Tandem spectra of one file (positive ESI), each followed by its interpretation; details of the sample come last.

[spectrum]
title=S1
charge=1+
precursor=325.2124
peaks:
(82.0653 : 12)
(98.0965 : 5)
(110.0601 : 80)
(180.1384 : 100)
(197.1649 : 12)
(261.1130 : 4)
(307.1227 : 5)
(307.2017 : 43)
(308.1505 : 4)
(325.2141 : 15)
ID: Composition C17H29N2O4+; not identified further. Estimated probability 0.99. Retention time: 257 s.
Peak assignments: 82.0653 = C5H8N+ | 98.0965 = C6H12N+ | 110.0601 = C6H8NO+ | 180.1384 = C11H18NO+ | 197.1649 = C11H21N2O+ | 307.2017 = C17H27N2O3+ (loss of H2O) | 325.2141 = precursor

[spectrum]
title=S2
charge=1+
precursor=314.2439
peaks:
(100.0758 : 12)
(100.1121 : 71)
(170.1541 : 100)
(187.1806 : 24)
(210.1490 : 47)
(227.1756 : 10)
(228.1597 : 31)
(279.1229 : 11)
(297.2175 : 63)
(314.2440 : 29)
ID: Likely formula C16H31N3O3 ([M+H]+, ion C16H32N3O3+). Estimated probability 0.93. Retention time: 260 s.
Peak assignments: 100.0758 = C5H10NO+ | 100.1121 = C6H14N+ | 170.1541 = C10H20NO+ | 187.1806 = C10H23N2O+ | 210.1490 = C12H20NO2+ | 227.1756 = C12H23N2O2+ (loss of C4H9NO) | 228.1597 = C12H22NO3+ (loss of C4H10N2) | 297.2175 = C16H29N2O3+ (loss of NH3) | 314.2440 = precursor

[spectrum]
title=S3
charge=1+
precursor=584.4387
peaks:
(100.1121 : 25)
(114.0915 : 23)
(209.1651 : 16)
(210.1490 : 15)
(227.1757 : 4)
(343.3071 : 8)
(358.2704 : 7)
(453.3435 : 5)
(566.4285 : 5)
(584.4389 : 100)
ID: Likely formula C30H57N5O6 ([M+H]+, ion C30H58N5O6+). Estimated probability 0.99. Retention time: 261 s.
Peak assignments: 100.1121 = C6H14N+ | 114.0915 = C6H12NO+ | 209.1651 = C12H21N2O+ | 210.1490 = C12H20NO2+ | 227.1757 = C12H23N2O2+ | 343.3071 = C18H39N4O2+ | 358.2704 = C18H36N3O4+ | 453.3435 = C24H45N4O4+ | 566.4285 = C30H56N5O5+ (loss of H2O) | 584.4389 = precursor

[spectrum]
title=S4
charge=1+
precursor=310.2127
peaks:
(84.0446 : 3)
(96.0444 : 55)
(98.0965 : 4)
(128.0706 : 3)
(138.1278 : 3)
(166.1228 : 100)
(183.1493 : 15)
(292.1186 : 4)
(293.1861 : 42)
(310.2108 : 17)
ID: Composition C16H28N3O3+; not identified further. Estimated probability 0.99. Retention time: 261 s.
Peak assignments: 96.0444 = C5H6NO+ | 98.0965 = C6H12N+ | 166.1228 = C10H16NO+ | 183.1493 = C10H19N2O+ | 293.1861 = C16H25N2O3+ (loss of NH3) | 310.2108 = precursor

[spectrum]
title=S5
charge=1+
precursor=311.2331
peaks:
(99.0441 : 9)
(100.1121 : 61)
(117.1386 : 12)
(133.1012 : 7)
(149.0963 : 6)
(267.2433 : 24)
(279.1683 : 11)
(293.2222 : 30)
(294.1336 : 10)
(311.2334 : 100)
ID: C17H31N2O3+ fits the precursor and fragments; [M+H]+ of C17H30N2O3. Structure not assigned. Retention time: 267 s.
Peak assignments: 99.0441 = C5H7O2+ | 100.1121 = C6H14N+ | 117.1386 = C6H17N2+ | 133.1012 = C10H13+ | 149.0963 = C10H13O+ | 267.2433 = C16H31N2O+ (loss of CO2) | 293.2222 = C17H29N2O2+ (loss of H2O) | 311.2334 = precursor

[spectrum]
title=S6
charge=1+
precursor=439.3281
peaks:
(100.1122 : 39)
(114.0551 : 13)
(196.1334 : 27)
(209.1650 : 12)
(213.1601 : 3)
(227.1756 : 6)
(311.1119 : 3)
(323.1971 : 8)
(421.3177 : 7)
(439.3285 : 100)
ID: Likely formula C23H42N4O4 ([M+H]+, ion C23H43N4O4+). Estimated probability 0.85. Retention time: 268 s.
Chance of each structure for C23H42N4O4 [M+H]+: O=C1CCCCC(=O)NCCCCCCNC(=O)CCCC(=O)NCCCCCCN1 (in silico) 17% | something else 83%
Peak assignments: 100.1122 = C6H14N+ | 114.0551 = C5H8NO2+ | 196.1334 = C11H18NO2+ | 209.1650 = C12H21N2O+ | 213.1601 = C11H21N2O2+ | 227.1756 = C12H23N2O2+ | 323.1971 = C17H27N2O4+ | 421.3177 = C23H41N4O3+ (loss of H2O) | 439.3285 = precursor

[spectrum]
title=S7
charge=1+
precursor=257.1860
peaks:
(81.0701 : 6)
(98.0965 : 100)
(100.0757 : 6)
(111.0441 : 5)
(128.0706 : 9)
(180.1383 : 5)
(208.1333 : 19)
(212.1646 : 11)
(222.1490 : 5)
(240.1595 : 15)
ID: Likely formula C13H24N2O3 ([M+H]+, ion C13H25N2O3+). Estimated probability 0.89. Retention time: 268 s.
Peak assignments: 81.0701 = C6H9+ | 98.0965 = C6H12N+ | 100.0757 = C5H10NO+ | 111.0441 = C6H7O2+ | 128.0706 = C6H10NO2+ | 180.1383 = C11H18NO+ (loss of C2H7NO2) | 208.1333 = C12H18NO2+ (loss of CH7NO) | 212.1646 = C12H22NO2+ (loss of CH3NO) | 222.1490 = C13H20NO2+ (loss of H2O + NH3) | 240.1595 = C13H22NO3+ (loss of NH3)

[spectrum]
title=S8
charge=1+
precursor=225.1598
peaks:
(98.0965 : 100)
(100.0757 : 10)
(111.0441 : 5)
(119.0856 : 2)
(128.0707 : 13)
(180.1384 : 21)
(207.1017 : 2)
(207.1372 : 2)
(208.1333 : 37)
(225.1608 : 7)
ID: Composition C12H21N2O2+; not identified further. Estimated probability 0.99. Retention time: 268 s.
Peak assignments: 98.0965 = C6H12N+ | 100.0757 = C5H10NO+ | 111.0441 = C6H7O2+ | 128.0707 = C6H10NO2+ (loss of C6H11N) | 180.1384 = C11H18NO+ (loss of CH3NO) | 208.1333 = C12H18NO2+ (loss of NH3) | 225.1608 = precursor

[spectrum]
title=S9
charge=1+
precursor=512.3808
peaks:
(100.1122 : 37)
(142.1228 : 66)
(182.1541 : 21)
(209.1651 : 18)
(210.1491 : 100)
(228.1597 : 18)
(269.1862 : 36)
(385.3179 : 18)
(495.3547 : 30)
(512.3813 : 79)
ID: Likely formula C26H49N5O5 ([M+H]+, ion C26H50N5O5+). Estimated probability 0.98. Retention time: 270 s.
Peak assignments: 100.1122 = C6H14N+ | 142.1228 = C8H16NO+ | 182.1541 = C11H20NO+ | 209.1651 = C12H21N2O+ | 210.1491 = C12H20NO2+ | 228.1597 = C12H22NO3+ | 269.1862 = C14H25N2O3+ | 385.3179 = C20H41N4O3+ | 495.3547 = C26H47N4O5+ (loss of NH3) | 512.3813 = precursor

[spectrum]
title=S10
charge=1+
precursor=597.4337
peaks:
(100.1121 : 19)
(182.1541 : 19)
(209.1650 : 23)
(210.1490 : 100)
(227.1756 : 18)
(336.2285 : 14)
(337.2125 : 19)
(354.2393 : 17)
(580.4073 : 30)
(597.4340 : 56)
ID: Likely formula C30H56N6O6 ([M+H]+, ion C30H57N6O6+). Estimated probability 0.95. Retention time: 272 s.
Chance of each structure for C30H56N6O6 [M+H]+: NC(=O)CCCCC(=O)NCCCCCCNC(=O)CCCCC(=O)NCCCCCCNC(=O)CCCCC(N)=O (in silico) 14% | something else 86%
Peak assignments: 100.1121 = C6H14N+ | 182.1541 = C11H20NO+ | 209.1650 = C12H21N2O+ | 210.1490 = C12H20NO2+ | 227.1756 = C12H23N2O2+ | 336.2285 = C18H30N3O3+ | 337.2125 = C18H29N2O4+ | 354.2393 = C18H32N3O4+ | 580.4073 = C30H54N5O6+ (loss of NH3) | 597.4340 = precursor

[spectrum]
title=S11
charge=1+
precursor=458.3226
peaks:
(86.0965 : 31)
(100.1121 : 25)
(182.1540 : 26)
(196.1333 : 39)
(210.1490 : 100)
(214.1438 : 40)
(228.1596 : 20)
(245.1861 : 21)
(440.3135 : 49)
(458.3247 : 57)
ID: Likely formula C23H43N3O6 ([M+H]+, ion C23H44N3O6+). Estimated probability 0.89. Retention time: 273 s.
Peak assignments: 86.0965 = C5H12N+ | 100.1121 = C6H14N+ | 182.1540 = C11H20NO+ | 196.1333 = C11H18NO2+ | 210.1490 = C12H20NO2+ | 214.1438 = C11H20NO3+ | 228.1596 = C12H22NO3+ | 245.1861 = C12H25N2O3+ | 440.3135 = C23H42N3O5+ (loss of H2O) | 458.3247 = precursor

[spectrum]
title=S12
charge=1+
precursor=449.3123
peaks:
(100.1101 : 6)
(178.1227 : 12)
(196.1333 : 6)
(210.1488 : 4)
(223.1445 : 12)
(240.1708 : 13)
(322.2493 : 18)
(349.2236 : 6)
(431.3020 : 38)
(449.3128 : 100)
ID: Composition C24H41N4O4+; not identified further. Estimated probability 0.99. Retention time: 274 s.
Peak assignments: 178.1227 = C11H16NO+ | 196.1333 = C11H18NO2+ | 210.1488 = C12H20NO2+ | 223.1445 = C12H19N2O2+ | 240.1708 = C12H22N3O2+ | 322.2493 = C18H32N3O2+ | 349.2236 = C18H29N4O3+ | 431.3020 = C24H39N4O3+ (loss of H2O) | 449.3128 = precursor

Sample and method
Source given for the study: environmental samples
Acquired on: Q Exactive
Study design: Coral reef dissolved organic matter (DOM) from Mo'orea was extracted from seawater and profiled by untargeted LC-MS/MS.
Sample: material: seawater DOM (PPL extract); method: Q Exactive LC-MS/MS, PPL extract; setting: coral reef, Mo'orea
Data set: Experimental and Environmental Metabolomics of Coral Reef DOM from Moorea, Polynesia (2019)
